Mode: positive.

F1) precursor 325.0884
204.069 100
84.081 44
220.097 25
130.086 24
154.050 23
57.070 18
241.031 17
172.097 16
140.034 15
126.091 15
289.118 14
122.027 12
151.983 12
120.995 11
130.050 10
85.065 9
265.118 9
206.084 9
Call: Likely formula C11H20N2O5S2 ([M+H]+, ion C11H21N2O5S2+). Class: Carboxylic acids and derivatives. (p = 0.97). Retention time: 0.7 min.
Fragment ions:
  241.031 C6H13N2O4S2+
  206.084 C8H16NO3S+
  204.069 C8H14NO3S+
  172.097 C8H14NO3+
  154.050 C7H8NO3+
  151.983 C3H6NO2S2+
  140.034 C6H6NO3+
  130.086 C6H12NO2+
  130.050 C5H8NO3+
  126.091 C7H12NO+
  122.027 C3H8NO2S+
  120.995 C3H5O3S+
  85.065 C5H9O+
  84.081 C5H10N+
  57.070 C4H9+
Chance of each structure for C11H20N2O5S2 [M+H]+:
  CCCCC(=O)NC(CSSCC(N)C(=O)O)C(=O)O (in silico) 0.21
  none of these 0.79

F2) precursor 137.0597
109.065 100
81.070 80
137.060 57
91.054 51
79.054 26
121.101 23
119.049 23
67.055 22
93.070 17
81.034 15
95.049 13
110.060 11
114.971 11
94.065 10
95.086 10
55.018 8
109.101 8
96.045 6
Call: The ion is C8H9O2+. (p = 1.00). Retention time: 0.7 min.
Fragment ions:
  137.060 precursor
  119.049 C8H7O+
  109.065 C7H9O+
  95.049 C6H7O+
  93.070 C7H9+
  91.054 C7H7+
  81.070 C6H9+
  81.034 C5H5O+
  79.054 C6H7+
  67.055 C5H7+
  55.018 C3H3O+

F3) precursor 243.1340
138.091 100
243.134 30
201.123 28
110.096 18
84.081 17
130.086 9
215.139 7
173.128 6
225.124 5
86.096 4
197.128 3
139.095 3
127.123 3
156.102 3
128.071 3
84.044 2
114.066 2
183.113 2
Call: The ion is C11H19N2O4+. Class: Carboxylic acids and derivatives. (p = 1.00). Retention time: 0.6 min.
Fragment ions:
  243.134 precursor
  225.124 C11H17N2O3+
  215.139 C10H19N2O3+
  201.123 C9H17N2O3+
  173.128 C8H17N2O2+
  138.091 C8H12NO+
  130.086 C6H12NO2+
  110.096 C7H12N+
  86.096 C5H12N+
  84.081 C5H10N+

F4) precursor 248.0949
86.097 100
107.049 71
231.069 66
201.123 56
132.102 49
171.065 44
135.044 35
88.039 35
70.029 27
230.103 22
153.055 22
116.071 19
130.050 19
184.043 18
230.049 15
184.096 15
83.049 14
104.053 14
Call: The ion is C10H18NO4S+. (p = 0.97). Retention time: 0.7 min.
Fragment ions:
  231.069 C10H15O4S+
  184.096 C9H14NO3+
  184.043 C8H10NO2S+
  171.065 C8H11O4+
  153.055 C8H9O3+
  135.044 C8H7O2+
  107.049 C7H7O+
  83.049 C5H7O+

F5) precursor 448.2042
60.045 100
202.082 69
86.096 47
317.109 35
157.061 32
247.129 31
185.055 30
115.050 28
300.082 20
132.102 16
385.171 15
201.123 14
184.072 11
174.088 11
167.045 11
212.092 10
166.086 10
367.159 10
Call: Likely formula C17H29N5O9 ([M+H]+, ion C17H30N5O9+). (p = 0.99). Retention time: 0.7 min.
Fragment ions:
  385.171 C16H25N4O7+
  317.109 C11H17N4O7+
  300.082 C11H14N3O7+
  247.129 C10H19N2O5+
  212.092 C10H14NO4+
  202.082 C7H12N3O4+
  201.123 C9H17N2O3+
  185.055 C7H9N2O4+
  184.072 C7H10N3O3+
  174.088 C6H12N3O3+
  167.045 C7H7N2O3+
  166.086 C9H12NO2+
  157.061 C6H9N2O3+
  132.102 C6H14NO2+
  115.050 C4H7N2O2+
  86.096 C5H12N+
  60.045 C2H6NO+
Chance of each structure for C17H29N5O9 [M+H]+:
  CC(C)CC(NC(=O)C(CC(=O)O)NC(=O)C(CC(N)=O)NC(=O)C(N)CO)C(=O)O (in silico) 0.13
  CCC(C)C(NC(=O)C(CC(=O)O)NC(=O)C(CC(N)=O)NC(=O)C(N)CO)C(=O)O (in silico) 0.04
  none of these 0.83

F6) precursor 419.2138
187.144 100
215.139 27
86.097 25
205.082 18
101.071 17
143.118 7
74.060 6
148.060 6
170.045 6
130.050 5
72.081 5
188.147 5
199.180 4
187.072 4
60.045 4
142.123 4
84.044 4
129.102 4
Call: Likely formula C17H30N4O8 ([M+H]+, ion C17H31N4O8+). Class: Polypeptides. (p = 0.99). Retention time: 0.6 min.
Fragment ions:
  215.139 C10H19N2O3+
  205.082 C7H13N2O5+
  199.180 C11H23N2O+
  187.144 C9H19N2O2+
  187.072 C7H11N2O4+
  170.045 C7H8NO4+
  148.060 C5H10NO4+
  143.118 C7H15N2O+
  130.050 C5H8NO3+
  101.071 C4H9N2O+
  86.097 C5H12N+
  74.060 C3H8NO+
  72.081 C4H10N+
  60.045 C2H6NO+
Chance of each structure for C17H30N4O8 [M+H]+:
  CC(C)CC(NC(=O)C(N)C(C)O)C(=O)NCC(=O)NC(CCC(=O)O)C(=O)O (in silico) 0.08
  CCC(C)C(NC(=O)C(N)C(C)O)C(=O)NCC(=O)NC(CCC(=O)O)C(=O)O (in silico) 0.03
  none of these 0.89

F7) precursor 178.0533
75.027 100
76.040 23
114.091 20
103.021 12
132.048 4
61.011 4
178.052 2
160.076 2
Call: Likely formula C6H11NO3S ([M+H]+, ion C6H12NO3S+). Class: Carboxylic acids and derivatives. (p = 0.99). Retention time: 0.6 min.
Fragment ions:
  178.052 precursor
  132.048 C5H10NOS+
  114.091 C6H12NO+
  103.021 C4H7OS+
  76.040 C2H6NO2+
  75.027 C3H7S+
Chance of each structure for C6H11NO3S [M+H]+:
  2-(3-methylsulfanylpropanoylamino)acetic acid, CSCCC(=O)NCC(=O)O (in silico) 0.20
  none of these 0.80

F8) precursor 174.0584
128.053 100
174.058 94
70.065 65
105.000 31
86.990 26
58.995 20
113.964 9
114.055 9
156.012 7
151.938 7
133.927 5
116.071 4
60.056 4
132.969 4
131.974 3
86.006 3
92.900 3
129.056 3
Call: Precursor ion composition C7H12NO2S+; no structure assigned. Retention time: 0.6 min.
Fragment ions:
  174.058 precursor
  128.053 C6H10NS+
  116.071 C5H10NO2+
  114.055 C5H8NO2+
  105.000 C3H5O2S+
  86.990 C3H3OS+
  70.065 C4H8N+
  58.995 C2H3S+

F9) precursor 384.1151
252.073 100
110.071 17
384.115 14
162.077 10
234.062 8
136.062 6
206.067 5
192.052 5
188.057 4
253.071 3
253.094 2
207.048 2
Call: [M+H]+ of S-N6-succinyladenosine (C14H17N5O8); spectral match. c12ncn(C3OC(CO)C(O)C3O)c1ncnc2NC(CC(=O)O)C(=O)O. Belongs to Nucleosides, nucleotides, and analogues > Purine nucleosides. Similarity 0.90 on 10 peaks. Retention time: 0.6 min.
Fragment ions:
  384.115 precursor
  252.073 C9H10N5O4+ (*n1cnc2c(NC(CC(=O)O)C(=O)O)ncnc21)
  234.062 C9H8N5O3+
  206.067 C8H8N5O2+
  192.052 C7H6N5O2+
  188.057 C8H6N5O+
  162.077 C7H8N5+
  136.062 C5H6N5+ protonated adenine

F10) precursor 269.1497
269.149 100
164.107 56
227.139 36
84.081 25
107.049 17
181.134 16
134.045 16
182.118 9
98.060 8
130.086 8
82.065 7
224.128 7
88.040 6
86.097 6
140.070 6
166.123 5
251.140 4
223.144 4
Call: Ion formula probably C13H21N2O4+. (p = 0.79). Retention time: 0.7 min.
Fragment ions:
  269.149 precursor
  251.140 C13H19N2O3+
  227.139 C11H19N2O3+
  224.128 C12H18NO3+
  223.144 C12H19N2O2+
  182.118 C10H16NO2+
  181.134 C10H17N2O+
  166.123 C10H16NO+
  164.107 C10H14NO+
  140.070 C7H10NO2+
  134.045 C4H8NO4+
  130.086 C6H12NO2+
  107.049 C7H7O+
  98.060 C5H8NO+
  88.040 C3H6NO2+
  86.097 C5H12N+
  84.081 C5H10N+
  82.065 C5H8N+

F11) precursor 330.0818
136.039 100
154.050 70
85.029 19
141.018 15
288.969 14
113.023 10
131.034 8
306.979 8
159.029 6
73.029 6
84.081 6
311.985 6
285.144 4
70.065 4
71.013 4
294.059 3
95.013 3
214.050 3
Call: The ion is C13H16NO9+. Class: Organooxygen compounds. (p = 0.97). Retention time: 0.7 min.
Fragment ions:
  159.029 C6H7O5+
  154.050 C7H8NO3+
  141.018 C6H5O4+
  136.039 C7H6NO2+
  131.034 C5H7O4+
  113.023 C5H5O3+
  85.029 C4H5O2+
  84.081 C5H10N+
  73.029 C3H5O2+

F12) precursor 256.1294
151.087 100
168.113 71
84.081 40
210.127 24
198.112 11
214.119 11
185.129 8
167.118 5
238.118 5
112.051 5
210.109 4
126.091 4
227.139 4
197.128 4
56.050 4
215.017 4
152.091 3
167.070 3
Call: Likely formula C11H17N3O4 ([M+H]+, ion C11H18N3O4+). Class: Carboxylic acids and derivatives. (p = 0.96). Retention time: 0.7 min.
Fragment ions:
  238.118 C11H16N3O3+
  214.119 C9H16N3O3+
  198.112 C10H16NO3+
  197.128 C10H17N2O2+
  185.129 C9H17N2O2+
  168.113 C8H14N3O+
  167.118 C9H15N2O+
  151.087 C8H11N2O+
  126.091 C7H12NO+
  112.051 C4H6N3O+
  84.081 C5H10N+
Chance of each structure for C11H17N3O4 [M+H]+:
  CC(=O)NC(CCCCNC(=O)CC#N)C(=O)O (in silico) 0.20
  [C-]#[N+]CC(=O)NCCCCC(NC(C)=O)C(=O)O (in silico) 0.03
  none of these 0.77

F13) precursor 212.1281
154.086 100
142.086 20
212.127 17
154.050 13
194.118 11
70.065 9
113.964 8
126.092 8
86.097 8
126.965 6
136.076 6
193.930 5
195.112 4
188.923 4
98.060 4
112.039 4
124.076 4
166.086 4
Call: The ion is C11H18NO3+. (p = 0.99). Retention time: 0.9 min.
Fragment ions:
  212.127 precursor
  194.118 C11H16NO2+
  154.086 C8H12NO2+
  154.050 C7H8NO3+
  142.086 C7H12NO2+
  136.076 C8H10NO+
  126.092 C7H12NO+
  86.097 C5H12N+
  70.065 C4H8N+

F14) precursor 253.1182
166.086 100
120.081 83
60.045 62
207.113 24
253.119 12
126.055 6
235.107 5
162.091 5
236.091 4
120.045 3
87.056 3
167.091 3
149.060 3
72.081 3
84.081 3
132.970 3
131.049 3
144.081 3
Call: Tentative: Ser-phe (C12H16N2O4, [M+H]+), c1cccc(CC(NC(=O)C(N)CO)C(=O)O)c1, or a close isomer. Compound class: Organic acids and derivatives / Carboxylic acids and derivatives. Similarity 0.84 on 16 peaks. Retention time: 0.8 min.
Fragment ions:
  253.119 precursor
  235.107 C12H15N2O3+
  207.113 C11H15N2O2+
  166.086 C9H12NO2+
  162.091 C10H12NO+
  149.060 C9H9O2+
  144.081 C10H10N+
  131.049 C9H7O+
  120.081 C8H10N+
  87.056 C3H7N2O+
  84.081 C5H10N+
  72.081 C4H10N+
  60.045 C2H6NO+

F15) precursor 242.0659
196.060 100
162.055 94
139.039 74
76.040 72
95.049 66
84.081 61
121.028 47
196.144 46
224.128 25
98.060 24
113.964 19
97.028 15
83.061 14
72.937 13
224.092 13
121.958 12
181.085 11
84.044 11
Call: Likely formula C10H11NO6 ([M+H]+, ion C10H12NO6+). Class: Carboxylic acids and derivatives. (p = 0.96). Retention time: 0.8 min.
Fragment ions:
  196.060 C9H10NO4+
  162.055 C9H8NO2+
  139.039 C7H7O3+
  121.028 C7H5O2+
  98.060 C5H8NO+
  97.028 C5H5O2+
  95.049 C6H7O+
  84.044 C4H6NO+
  76.040 C2H6NO2+

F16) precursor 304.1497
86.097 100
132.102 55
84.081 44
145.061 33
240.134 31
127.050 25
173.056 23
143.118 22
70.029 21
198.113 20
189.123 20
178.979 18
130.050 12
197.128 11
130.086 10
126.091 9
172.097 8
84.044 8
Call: Likely formula C12H21N3O6 ([M+H]+, ion C12H22N3O6+). (p = 0.96). Retention time: 0.8 min.
Fragment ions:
  240.134 C11H18N3O3+
  198.113 C10H16NO3+
  197.128 C10H17N2O2+
  189.123 C8H17N2O3+
  173.056 C6H9N2O4+
  172.097 C8H14NO3+
  145.061 C5H9N2O3+
  143.118 C7H15N2O+
  132.102 C6H14NO2+
  130.086 C6H12NO2+
  130.050 C5H8NO3+
  127.050 C5H7N2O2+
  126.091 C7H12NO+
  86.097 C5H12N+
  84.081 C5H10N+
  84.044 C4H6NO+
  70.029 C3H4NO+

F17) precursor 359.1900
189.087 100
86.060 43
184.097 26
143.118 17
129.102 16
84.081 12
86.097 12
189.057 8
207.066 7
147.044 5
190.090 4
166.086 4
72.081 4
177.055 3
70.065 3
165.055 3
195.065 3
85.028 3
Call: Likely formula C15H26N4O6 ([M+H]+, ion C15H27N4O6+). Class: Carboxylic acids and derivatives. (p = 0.94). Retention time: 0.6 min.
Fragment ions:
  189.087 C7H13N2O4+
  184.097 C9H14NO3+
  166.086 C9H12NO2+
  147.044 C9H7O2+
  143.118 C7H15N2O+
  129.102 C6H13N2O+
  86.097 C5H12N+
  86.060 C4H8NO+
  84.081 C5H10N+
Chance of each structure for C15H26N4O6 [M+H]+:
  CC(C)CC(NC(=O)CN)C(=O)N1CC(O)CC1C(=O)NCC(=O)O (in silico) 0.10
  CCC(C)C(NC(=O)CN)C(=O)N1CC(O)CC1C(=O)NCC(=O)O (in silico) 0.04
  none of these 0.86

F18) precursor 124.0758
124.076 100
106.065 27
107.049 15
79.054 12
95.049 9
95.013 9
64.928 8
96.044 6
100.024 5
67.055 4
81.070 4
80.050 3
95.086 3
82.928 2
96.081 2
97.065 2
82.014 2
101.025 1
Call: The ion is C7H10NO+. (p = 1.00). Retention time: 0.6 min.
Fragment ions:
  124.076 precursor
  107.049 C7H7O+
  106.065 C7H8N+
  97.065 C6H9O+
  96.081 C6H10N+
  96.044 C5H6NO+
  95.049 C6H7O+
  81.070 C6H9+
  80.050 C5H6N+
  79.054 C6H7+
  67.055 C5H7+

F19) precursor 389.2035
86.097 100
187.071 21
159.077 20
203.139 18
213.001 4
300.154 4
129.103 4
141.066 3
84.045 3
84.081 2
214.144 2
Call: Likely formula C16H28N4O7 ([M+H]+, ion C16H29N4O7+). (p = 0.98). Retention time: 0.8 min.
Fragment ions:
  300.154 C13H22N3O5+
  203.139 C9H19N2O3+
  187.071 C7H11N2O4+
  159.077 C6H11N2O3+
  86.097 C5H12N+

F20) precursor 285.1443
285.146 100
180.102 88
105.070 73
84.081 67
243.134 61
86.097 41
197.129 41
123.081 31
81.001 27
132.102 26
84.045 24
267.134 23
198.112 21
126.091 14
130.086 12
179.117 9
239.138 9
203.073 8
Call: The ion is C13H21N2O5+. Class: Carboxylic acids and derivatives. (p = 0.95). Retention time: 0.7 min.
Fragment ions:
  285.146 precursor
  267.134 C13H19N2O4+
  243.134 C11H19N2O4+
  239.138 C12H19N2O3+
  198.112 C10H16NO3+
  197.129 C10H17N2O2+
  180.102 C10H14NO2+
  179.117 C10H15N2O+
  132.102 C6H14NO2+
  130.086 C6H12NO2+
  126.091 C7H12NO+
  123.081 C8H11O+
  105.070 C8H9+
  86.097 C5H12N+
  84.081 C5H10N+
  84.045 C4H6NO+

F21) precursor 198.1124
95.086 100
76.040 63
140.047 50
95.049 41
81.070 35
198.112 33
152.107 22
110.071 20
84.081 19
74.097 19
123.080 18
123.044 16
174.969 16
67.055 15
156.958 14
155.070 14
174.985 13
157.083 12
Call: The ion is C10H16NO3+. Class: Carboxylic acids and derivatives. (p = 0.99). Retention time: 0.8 min.
Fragment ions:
  198.112 precursor
  155.070 C8H11O3+
  152.107 C9H14NO+
  140.047 C7H8O3+•
  123.080 C8H11O+
  123.044 C7H7O2+
  95.086 C7H11+
  95.049 C6H7O+
  84.081 C5H10N+
  81.070 C6H9+
  76.040 C2H6NO2+
  74.097 C4H12N+
  67.055 C5H7+

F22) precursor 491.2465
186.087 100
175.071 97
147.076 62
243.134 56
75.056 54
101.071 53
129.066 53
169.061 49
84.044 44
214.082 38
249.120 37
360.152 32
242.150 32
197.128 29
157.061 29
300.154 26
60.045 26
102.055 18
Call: Likely formula C19H34N6O9 ([M+H]+, ion C19H35N6O9+). Class: Polypeptides. (p = 0.97). Retention time: 0.7 min.
Fragment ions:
  360.152 C13H22N5O7+
  249.120 C8H17N4O5+
  243.134 C11H19N2O4+
  242.150 C11H20N3O3+
  214.082 C8H12N3O4+
  197.128 C10H17N2O2+
  186.087 C7H12N3O3+
  175.071 C6H11N2O4+
  169.061 C7H9N2O3+
  157.061 C6H9N2O3+
  147.076 C5H11N2O3+
  129.066 C5H9N2O2+
  102.055 C4H8NO2+
  101.071 C4H9N2O+
  84.044 C4H6NO+
  75.056 C2H7N2O+
  60.045 C2H6NO+
Chance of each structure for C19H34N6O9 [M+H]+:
  CC(C)CC(NC(=O)C(CCC(N)=O)NC(=O)CNC(=O)C(CO)NC(=O)C(N)CO)C(=O)O (in silico) 0.22
  none of these 0.78

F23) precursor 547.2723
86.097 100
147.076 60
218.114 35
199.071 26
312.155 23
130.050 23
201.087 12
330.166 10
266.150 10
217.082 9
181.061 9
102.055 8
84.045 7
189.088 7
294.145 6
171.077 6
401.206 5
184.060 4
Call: Likely formula C22H38N6O10 ([M+H]+, ion C22H39N6O10+). Class: Polypeptides. (p = 1.00). Retention time: 0.6 min.
Fragment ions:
  330.166 C14H24N3O6+
  312.155 C14H22N3O5+
  294.145 C14H20N3O4+
  266.150 C13H20N3O3+
  218.114 C8H16N3O4+
  217.082 C8H13N2O5+
  201.087 C8H13N2O4+
  199.071 C8H11N2O4+
  184.060 C8H10NO4+
  181.061 C8H9N2O3+
  171.077 C7H11N2O3+
  147.076 C5H11N2O3+
  130.050 C5H8NO3+
  102.055 C4H8NO2+
  86.097 C5H12N+
  84.045 C4H6NO+

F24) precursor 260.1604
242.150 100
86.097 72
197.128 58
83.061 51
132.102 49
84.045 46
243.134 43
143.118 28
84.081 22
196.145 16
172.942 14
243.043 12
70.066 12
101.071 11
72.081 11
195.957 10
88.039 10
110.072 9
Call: The ion is C11H22N3O4+. Class: Carboxylic acids and derivatives. (p = 1.00). Retention time: 0.6 min.
Fragment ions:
  243.134 C11H19N2O4+
  242.150 C11H20N3O3+
  197.128 C10H17N2O2+
  196.145 C10H18N3O+
  143.118 C7H15N2O+
  132.102 C6H14NO2+
  110.072 C5H8N3+
  101.071 C4H9N2O+
  88.039 C3H6NO2+
  86.097 C5H12N+
  84.081 C5H10N+
  84.045 C4H6NO+
  83.061 C4H7N2+
  72.081 C4H10N+
  70.066 C4H8N+

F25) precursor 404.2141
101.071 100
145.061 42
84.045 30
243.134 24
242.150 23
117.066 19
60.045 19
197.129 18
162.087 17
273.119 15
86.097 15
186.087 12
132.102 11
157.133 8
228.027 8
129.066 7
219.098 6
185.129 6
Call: Likely formula C16H29N5O7 ([M+H]+, ion C16H30N5O7+). (p = 0.99). Retention time: 0.6 min.
Fragment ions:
  273.119 C10H17N4O5+
  243.134 C11H19N2O4+
  242.150 C11H20N3O3+
  219.098 C8H15N2O5+
  197.129 C10H17N2O2+
  186.087 C7H12N3O3+
  185.129 C9H17N2O2+
  162.087 C5H12N3O3+
  157.133 C8H17N2O+
  145.061 C5H9N2O3+
  132.102 C6H14NO2+
  129.066 C5H9N2O2+
  117.066 C4H9N2O2+
  101.071 C4H9N2O+
  86.097 C5H12N+
  84.045 C4H6NO+
  60.045 C2H6NO+
Chance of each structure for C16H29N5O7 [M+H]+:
  CC(C)CC(NC(=O)C(CCC(N)=O)NC(=O)CNC(=O)C(N)CO)C(=O)O (in silico) 0.15
  none of these 0.85

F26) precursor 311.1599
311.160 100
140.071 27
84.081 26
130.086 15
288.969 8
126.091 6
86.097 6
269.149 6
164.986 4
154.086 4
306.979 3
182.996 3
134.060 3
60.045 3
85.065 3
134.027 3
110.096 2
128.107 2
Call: Likely formula C15H22N2O5 ([M+H]+, ion C15H23N2O5+). Class: Carboxylic acids and derivatives. (p = 0.95). Retention time: 0.7 min.
Fragment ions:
  311.160 precursor
  269.149 C13H21N2O4+
  154.086 C8H12NO2+
  140.071 C7H10NO2+
  134.060 C8H8NO+
  130.086 C6H12NO2+
  128.107 C7H14NO+
  126.091 C7H12NO+
  110.096 C7H12N+
  86.097 C5H12N+
  85.065 C5H9O+
  84.081 C5H10N+
  60.045 C2H6NO+
Chance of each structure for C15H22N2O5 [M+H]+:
  COc1cn(CCCCC(NC(C)=O)C(=O)O)c(C)cc1=O (in silico) 0.07
  CCc1c(O)c(=O)ccn1CCCCC(NC(C)=O)C(=O)O (in silico) 0.03
  none of these 0.90

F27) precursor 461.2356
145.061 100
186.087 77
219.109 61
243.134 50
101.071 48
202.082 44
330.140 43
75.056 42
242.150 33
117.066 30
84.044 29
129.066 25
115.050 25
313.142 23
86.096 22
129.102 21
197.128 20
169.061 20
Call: Likely formula C18H32N6O8 ([M+H]+, ion C18H33N6O8+). (p = 0.97). Retention time: 0.7 min.
Fragment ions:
  330.140 C12H20N5O6+
  313.142 C15H17N6O2+
  243.134 C11H19N2O4+
  242.150 C11H20N3O3+
  219.109 C7H15N4O4+
  202.082 C7H12N3O4+
  197.128 C10H17N2O2+
  186.087 C7H12N3O3+
  169.061 C7H9N2O3+
  145.061 C5H9N2O3+
  129.102 C6H13N2O+
  129.066 C5H9N2O2+
  117.066 C4H9N2O2+
  115.050 C4H7N2O2+
  101.071 C4H9N2O+
  86.096 C5H12N+
  84.044 C4H6NO+
  75.056 C2H7N2O+
Chance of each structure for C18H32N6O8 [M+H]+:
  CC(C)CC(NC(=O)C(CCC(N)=O)NC(=O)CNC(=O)CNC(=O)C(N)CO)C(=O)O (in silico) 0.13
  none of these 0.87

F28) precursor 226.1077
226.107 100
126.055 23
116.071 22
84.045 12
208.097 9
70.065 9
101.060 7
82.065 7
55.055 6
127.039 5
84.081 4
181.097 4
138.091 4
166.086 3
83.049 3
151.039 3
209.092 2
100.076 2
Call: Likely formula C11H15NO4 ([M+H]+, ion C11H16NO4+). (p = 0.72). Retention time: 0.6 min.
Fragment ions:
  226.107 precursor
  208.097 C11H14NO3+
  166.086 C9H12NO2+
  151.039 C8H7O3+
  138.091 C8H12NO+
  127.039 C6H7O3+
  126.055 C6H8NO2+
  116.071 C5H10NO2+
  101.060 C5H9O2+
  100.076 C5H10NO+
  84.081 C5H10N+
  84.045 C4H6NO+
  83.049 C5H7O+
  82.065 C5H8N+
  70.065 C4H8N+
  55.055 C4H7+

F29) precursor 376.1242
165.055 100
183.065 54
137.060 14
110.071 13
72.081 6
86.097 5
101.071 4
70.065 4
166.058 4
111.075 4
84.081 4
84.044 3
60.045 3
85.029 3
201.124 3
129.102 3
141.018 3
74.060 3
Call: Likely formula C15H18O10 ([M+NH4]+, ion C15H22NO10+). Class: Organooxygen compounds. (p = 0.96). Retention time: 0.6 min.
Fragment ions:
  183.065 C9H11O4+
  165.055 C9H9O3+
  137.060 C8H9O2+
Chance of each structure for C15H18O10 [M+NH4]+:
  O=C(O)CCc1cc(O)cc(OC2OC(C(=O)O)C(O)C(O)C2O)c1 0.08
  O=C(CCc1cc(O)cc(O)c1)OC1OC(C(=O)O)C(O)C(O)C1O (in silico) 0.03
  none of these 0.89

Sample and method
Species: Mus musculus
MS platform: Q Exactive
Sample metadata: material: serum; treatment: sleep deprivation; method: C18 reverse phase, positive mode, Q Exactive; extract: methanol-water (4:1); strain: C57BL/6N
Title: ONR Primary - plasma
MassIVE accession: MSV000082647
